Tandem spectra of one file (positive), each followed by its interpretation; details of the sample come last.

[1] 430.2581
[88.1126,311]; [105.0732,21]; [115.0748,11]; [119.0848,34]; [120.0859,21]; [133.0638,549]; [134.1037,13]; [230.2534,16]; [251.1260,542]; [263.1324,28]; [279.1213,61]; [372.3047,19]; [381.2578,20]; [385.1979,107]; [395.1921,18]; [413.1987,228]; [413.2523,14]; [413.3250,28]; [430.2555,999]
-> Level 4: C25H35NO5 | [M+H]+. It comes off at 1.0 min.
Peak formulas, by exact mass: m/z 430.2555 precursor | m/z 385.1979 C23H29O5+ (loss of C2H7N) | m/z 279.1213 C15H19O5+ | m/z 251.1260 C14H19O4+ | m/z 133.0638 C9H9O+ | m/z 119.0848 C9H11+ | m/z 88.1126 C5H14N+

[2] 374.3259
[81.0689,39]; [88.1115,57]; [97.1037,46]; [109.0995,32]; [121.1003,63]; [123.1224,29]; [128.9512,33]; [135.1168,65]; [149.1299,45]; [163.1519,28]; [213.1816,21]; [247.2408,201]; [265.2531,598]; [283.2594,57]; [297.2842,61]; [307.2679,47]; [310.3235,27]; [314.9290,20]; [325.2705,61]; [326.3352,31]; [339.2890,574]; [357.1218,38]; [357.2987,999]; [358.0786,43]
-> Composition C21H44NO4+; not identified further. Class: Glycerolipids. (p = 1.00). It comes off at 3.0 min.
Peak formulas, by exact mass: m/z 357.2987 C21H41O4+ (loss of NH3) | m/z 339.2890 C21H39O3+ (loss of H2O + NH3) | m/z 265.2531 C18H33O+ | m/z 247.2408 C18H31+ | m/z 135.1168 C10H15+ | m/z 121.1003 C9H13+

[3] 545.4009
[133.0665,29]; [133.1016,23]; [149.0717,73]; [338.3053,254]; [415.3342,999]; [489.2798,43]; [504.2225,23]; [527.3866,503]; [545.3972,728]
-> C29H57N2O5S+; most likely C29H56N2O5S as [M+H]+. No structure assigned. Class: Fatty Acyls. (p = 0.93). It comes off at 4.1 min.
Peak formulas, by exact mass: m/z 545.3972 precursor | m/z 527.3866 C29H55N2O4S+ (loss of H2O) | m/z 415.3342 C23H47N2O2S+ | m/z 338.3053 C21H40NO2+
Candidates for C29H56N2O5S [M+H]+, with the chance of each: 0.17 CCCCCCCCCCCCCCCCCC(=O)SCCNC(=O)CCNC(=O)C(O)C(C)(C)CO (in silico) | 0.83 none of these

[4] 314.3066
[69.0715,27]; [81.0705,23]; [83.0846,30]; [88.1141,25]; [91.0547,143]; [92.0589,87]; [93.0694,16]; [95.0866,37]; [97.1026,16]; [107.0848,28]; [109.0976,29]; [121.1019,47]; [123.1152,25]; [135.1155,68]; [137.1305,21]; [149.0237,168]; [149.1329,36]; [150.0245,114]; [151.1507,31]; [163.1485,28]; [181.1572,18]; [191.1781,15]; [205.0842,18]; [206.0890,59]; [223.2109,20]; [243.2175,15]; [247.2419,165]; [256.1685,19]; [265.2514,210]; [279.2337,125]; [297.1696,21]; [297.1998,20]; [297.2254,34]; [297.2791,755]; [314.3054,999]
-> Composition C19H40NO2+; not identified further. (p = 1.00). It comes off at 4.9 min.
Peak formulas, by exact mass: m/z 314.3054 precursor | m/z 297.2791 C19H37O2+ (loss of NH3) | m/z 265.2514 C18H33O+ (loss of CH7NO) | m/z 247.2419 C18H31+ (loss of CH9NO2) | m/z 149.1329 C11H17+ | m/z 135.1155 C10H15+ | m/z 121.1019 C9H13+ | m/z 91.0547 C7H7+

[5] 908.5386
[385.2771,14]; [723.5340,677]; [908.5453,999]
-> Fragments are those of a phosphatidylserine. Mass fits PS 46:12, C52H78NO10P, as [M+H]+. It comes off at 5.2 min.

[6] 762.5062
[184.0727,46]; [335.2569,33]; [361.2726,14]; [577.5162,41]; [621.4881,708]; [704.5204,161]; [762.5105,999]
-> Precursor ion composition C43H73NO8P+; no structure assigned. It comes off at 5.7 min.
Peak formulas, by exact mass: m/z 762.5105 precursor | m/z 621.4881 C41H65O4+ | m/z 577.5162 C37H69O4+ | m/z 335.2569 C21H35O3+ | m/z 184.0727 C5H15NO4P+

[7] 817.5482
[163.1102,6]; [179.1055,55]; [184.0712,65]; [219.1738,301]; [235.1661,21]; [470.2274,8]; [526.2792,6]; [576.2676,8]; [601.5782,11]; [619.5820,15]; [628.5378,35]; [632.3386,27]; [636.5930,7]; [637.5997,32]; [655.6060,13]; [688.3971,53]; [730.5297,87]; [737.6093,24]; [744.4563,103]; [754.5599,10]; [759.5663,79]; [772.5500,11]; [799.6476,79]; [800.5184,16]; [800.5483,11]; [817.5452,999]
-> Composition C48H73N4O7+; not identified further. (p = 0.94). It comes off at 5.8 min.
Peak formulas, by exact mass: m/z 817.5452 precursor | m/z 800.5184 C48H70N3O7+ (loss of NH3) | m/z 744.4563 C44H62N3O7+ (loss of C4H11N) | m/z 730.5297 C46H70N2O5+• | m/z 688.3971 C40H54N3O7+ | m/z 219.1738 C15H23O+ | m/z 184.0712 C7H10N3O3+ | m/z 179.1055 C11H15O2+
Candidates for C48H69N3O7 [M+NH4]+, with the chance of each: 0.08 CC(C)(C)c1cc(Cn2c(=O)n(Cc3cc(C(C)(C)C)c(O)c(C(C)(C)C)c3)c(=O)n(Cc3cc(C(C)(C)C)c(O)c(C(C)(C)CO)c3)c2=O)cc(C(C)(C)C)c1O (in silico) | 0.06 CC(C)(C)c1cc(Cn2c(=O)n(Cc3cc(C(C)(C)C)c(O)c(C(C)(C)C)c3)c(=O)n(Cc3cc(C(C)(C)C)c(O)c(C(C)(C)C)c3O)c2=O)cc(C(C)(C)C)c1O (in silico) | 0.86 none of these

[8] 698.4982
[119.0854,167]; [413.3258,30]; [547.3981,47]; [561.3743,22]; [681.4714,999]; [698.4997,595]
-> Best ion formula, uncertain: C42H68NO7+. (p = 0.58). It comes off at 6.2 min.
Peak formulas, by exact mass: m/z 698.4997 precursor | m/z 681.4714 C42H65O7+ (loss of NH3) | m/z 547.3981 C33H55O6+ | m/z 119.0854 C9H11+

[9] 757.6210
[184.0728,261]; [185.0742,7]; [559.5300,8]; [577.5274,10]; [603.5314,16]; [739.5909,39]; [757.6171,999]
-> Lipid: SM 38:2;O2 (C43H85N2O6P, [M+H]+). It comes off at 6.5 min.
Peak formulas, by exact mass: m/z 757.6171 precursor | m/z 184.0728 C5H15NO4P+

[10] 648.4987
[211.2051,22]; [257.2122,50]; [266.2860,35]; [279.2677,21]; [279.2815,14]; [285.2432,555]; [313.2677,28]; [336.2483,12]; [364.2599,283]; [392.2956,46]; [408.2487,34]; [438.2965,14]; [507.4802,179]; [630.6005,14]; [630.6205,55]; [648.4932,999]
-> Composition C35H71NO7P+; not identified further. Class: Glycerophospholipids. (p = 0.99). It comes off at 6.5 min.
Peak formulas, by exact mass: m/z 648.4932 precursor | m/z 408.2487 C19H39NO6P+ | m/z 364.2599 C18H39NO4P+ | m/z 285.2432 C17H33O3+

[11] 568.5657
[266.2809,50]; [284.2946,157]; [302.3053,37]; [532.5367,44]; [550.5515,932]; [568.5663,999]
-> Composition C36H74NO3+; not identified further. (p = 1.00). It comes off at 7.0 min.
Peak formulas, by exact mass: m/z 568.5663 precursor | m/z 550.5515 C36H72NO2+ (loss of H2O) | m/z 302.3053 C18H40NO2+ | m/z 284.2946 C18H38NO+

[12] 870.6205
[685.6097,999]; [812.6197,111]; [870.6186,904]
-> Composition C48H89NO10P+; not identified further. Class: Glycerophospholipids. (p = 1.00). It comes off at 7.2 min.
Peak formulas, by exact mass: m/z 870.6186 precursor | m/z 685.6097 C45H81O4+

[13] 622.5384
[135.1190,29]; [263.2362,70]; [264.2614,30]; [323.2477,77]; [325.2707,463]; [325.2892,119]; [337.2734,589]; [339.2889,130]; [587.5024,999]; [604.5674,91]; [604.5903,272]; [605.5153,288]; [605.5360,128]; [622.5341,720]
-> DG 17:1_18:2, C38H68O5, [M+NH4]+; diacylglycerol by its class-specific fragments. It comes off at 7.5 min.
Peak formulas, by exact mass: m/z 622.5341 precursor | m/z 605.5360 C38H71NO4+• | m/z 605.5153 C38H69O5+ (loss of NH3) | m/z 587.5024 C38H67O4+ (loss of H2O + NH3) | m/z 339.2889 C21H39O3+ | m/z 337.2734 C21H37O3+ | m/z 325.2892 C24H37+ | m/z 263.2362 C18H31O+

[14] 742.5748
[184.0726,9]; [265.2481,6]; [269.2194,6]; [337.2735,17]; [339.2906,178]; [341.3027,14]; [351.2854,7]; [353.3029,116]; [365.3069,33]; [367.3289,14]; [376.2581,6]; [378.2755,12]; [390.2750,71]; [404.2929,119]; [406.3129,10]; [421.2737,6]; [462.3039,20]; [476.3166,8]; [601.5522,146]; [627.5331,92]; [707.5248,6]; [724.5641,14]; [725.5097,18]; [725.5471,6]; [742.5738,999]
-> Composition C42H81NO7P+; not identified further. Class: Glycerophospholipids. (p = 0.98). It comes off at 7.6 min.
Peak formulas, by exact mass: m/z 742.5738 precursor | m/z 724.5641 C42H79NO6P+ (loss of H2O) | m/z 627.5331 C41H71O4+ | m/z 601.5522 C40H73O3+ | m/z 390.2750 C20H41NO4P+ | m/z 378.2755 C19H41NO4P+ | m/z 365.3069 C26H39N+• | m/z 353.3029 C22H41O3+ | m/z 341.3027 C21H41O3+ | m/z 339.2906 C24H37N+• | m/z 337.2735 C21H37O3+ | m/z 184.0726 C5H15NO4P+

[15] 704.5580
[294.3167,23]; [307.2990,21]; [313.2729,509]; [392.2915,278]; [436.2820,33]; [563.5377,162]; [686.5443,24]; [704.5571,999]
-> Lipid PE O-34:1 (C39H78NO7P, [M+H]+); chains and positions are not fixed. (p = 0.94). It comes off at 7.7 min.
Peak formulas, by exact mass: m/z 704.5571 precursor | m/z 686.5443 C39H77NO6P+ (loss of H2O) | m/z 563.5377 C37H71O3+ | m/z 436.2820 C21H43NO6P+ | m/z 392.2915 C20H43NO4P+ | m/z 313.2729 C19H37O3+ | m/z 307.2990 C21H39O+

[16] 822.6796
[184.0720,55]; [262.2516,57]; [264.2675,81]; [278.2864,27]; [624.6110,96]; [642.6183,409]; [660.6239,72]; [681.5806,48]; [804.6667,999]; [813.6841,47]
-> C49H92NO8+; most likely C49H91NO8 as [M+H]+. No structure assigned. Class: Sphingolipids. (p = 0.99). It comes off at 7.8 min.
Peak formulas, by exact mass: m/z 804.6667 C49H90NO7+ (loss of H2O) | m/z 660.6239 C43H82NO3+ | m/z 642.6183 C43H80NO2+ | m/z 264.2675 C18H34N+ | m/z 262.2516 C18H32N+

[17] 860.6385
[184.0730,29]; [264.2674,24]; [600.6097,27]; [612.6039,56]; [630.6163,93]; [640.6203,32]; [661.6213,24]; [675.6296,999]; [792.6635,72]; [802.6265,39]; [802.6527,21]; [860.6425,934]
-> [M+H]+ of PS 41:1, C47H90NO10P (rule-based lipid annotation). It comes off at 7.9 min.
Peak formulas, by exact mass: m/z 860.6425 precursor | m/z 675.6296 C44H83O4+ | m/z 630.6163 C42H80NO2+

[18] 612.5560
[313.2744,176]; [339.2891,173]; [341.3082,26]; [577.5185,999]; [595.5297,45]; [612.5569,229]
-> C37H74NO5+; most likely C37H70O5 as [M+NH4]+. No structure assigned. Class: Glycerolipids. (p = 0.97). It comes off at 8.0 min.
Peak formulas, by exact mass: m/z 612.5569 precursor | m/z 595.5297 C37H71O5+ (loss of NH3) | m/z 577.5185 C37H69O4+ (loss of H2O + NH3) | m/z 339.2891 C21H39O3+ | m/z 313.2744 C19H37O3+

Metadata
Organism: Mus musculus
Strain: C57BL/6
Material: sciatic nerve
Time: 16 weeks of age
Treatment: high-fat diet
Dataset: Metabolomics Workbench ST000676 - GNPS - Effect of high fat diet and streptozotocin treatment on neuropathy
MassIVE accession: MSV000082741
